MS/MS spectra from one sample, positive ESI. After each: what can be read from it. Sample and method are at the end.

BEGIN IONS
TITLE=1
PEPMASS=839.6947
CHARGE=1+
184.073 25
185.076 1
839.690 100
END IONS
SM 44:3;O2, C49H95N2O6P, [M+H]+; sphingomyelin by its class-specific fragments. Only the total of carbons and double bonds is known. Retention time: 8.2 min.
Peaks:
  m/z 184.073 C5H15NO4P+
  m/z 839.690 C49H96N2O6P+ (precursor)

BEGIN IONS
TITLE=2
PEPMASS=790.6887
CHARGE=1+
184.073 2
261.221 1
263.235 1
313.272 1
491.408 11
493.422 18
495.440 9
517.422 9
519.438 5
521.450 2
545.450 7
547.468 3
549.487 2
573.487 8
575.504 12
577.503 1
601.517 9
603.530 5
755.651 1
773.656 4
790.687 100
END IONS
Composition C49H92NO6+; not identified further. Retention time: 9.7 min.
Peaks:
  m/z 261.221 C18H29O+
  m/z 313.272 C19H37O3+
  m/z 491.408 C31H55O4+
  m/z 493.422 C31H57O4+
  m/z 495.440 C31H59O4+
  m/z 517.422 C33H57O4+
  m/z 519.438 C33H59O4+
  m/z 547.468 C35H63O4+
  m/z 549.487 C35H65O4+
  m/z 573.487 C37H65O4+
  m/z 575.504 C37H67O4+
  m/z 601.517 C39H69O4+
  m/z 603.530 C39H71O4+
  m/z 755.651 C49H87O5+ (loss of H2O + NH3)
  m/z 790.687 C49H92NO6+ (precursor)

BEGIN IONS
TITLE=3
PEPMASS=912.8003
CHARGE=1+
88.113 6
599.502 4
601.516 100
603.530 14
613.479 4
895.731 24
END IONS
Likely formula C58H102O6 ([M+NH4]+, ion C58H106NO6+). Retention time: 9.8 min.
Peaks:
  m/z 599.502 C39H67O4+
  m/z 601.516 C39H69O4+
  m/z 603.530 C39H71O4+
  m/z 613.479 C39H65O5+

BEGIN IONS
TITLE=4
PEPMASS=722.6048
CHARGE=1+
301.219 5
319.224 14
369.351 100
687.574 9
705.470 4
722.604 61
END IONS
Lipid CE 20:4;O2 (C47H76O4, [M+NH4]+); chains and positions are not fixed. Retention time: 8.5 min.
Peaks:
  m/z 319.224 C20H31O3+
  m/z 369.351 C27H45+
  m/z 687.574 C47H75O3+ (loss of H2O + NH3)
  m/z 722.604 C47H80NO4+ (precursor)

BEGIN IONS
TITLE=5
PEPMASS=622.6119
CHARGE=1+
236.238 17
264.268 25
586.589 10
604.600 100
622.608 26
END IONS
Likely formula C40H79NO3 ([M+H]+, ion C40H80NO3+). Retention time: 8.5 min.
Peaks:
  m/z 236.238 C16H30N+
  m/z 264.268 C18H34N+
  m/z 586.589 C40H76NO+ (loss of 2 H2O)
  m/z 604.600 C40H78NO2+ (loss of H2O)
  m/z 622.608 C40H80NO3+ (precursor)

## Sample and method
Study design: Lipidomics of retinal exudates in Coats disease, comparing subretinal fluid and cyst/blood-derived material with plasma from patients and a control. Pooled plasma, lipid standards and experiment pools serve as quality and reference samples.
Sample: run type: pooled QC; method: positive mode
Data set: Metabolomics Workbench ST000669 - GNPS - Characterization of Retinal Exudates in Coats Disease - lipid profile
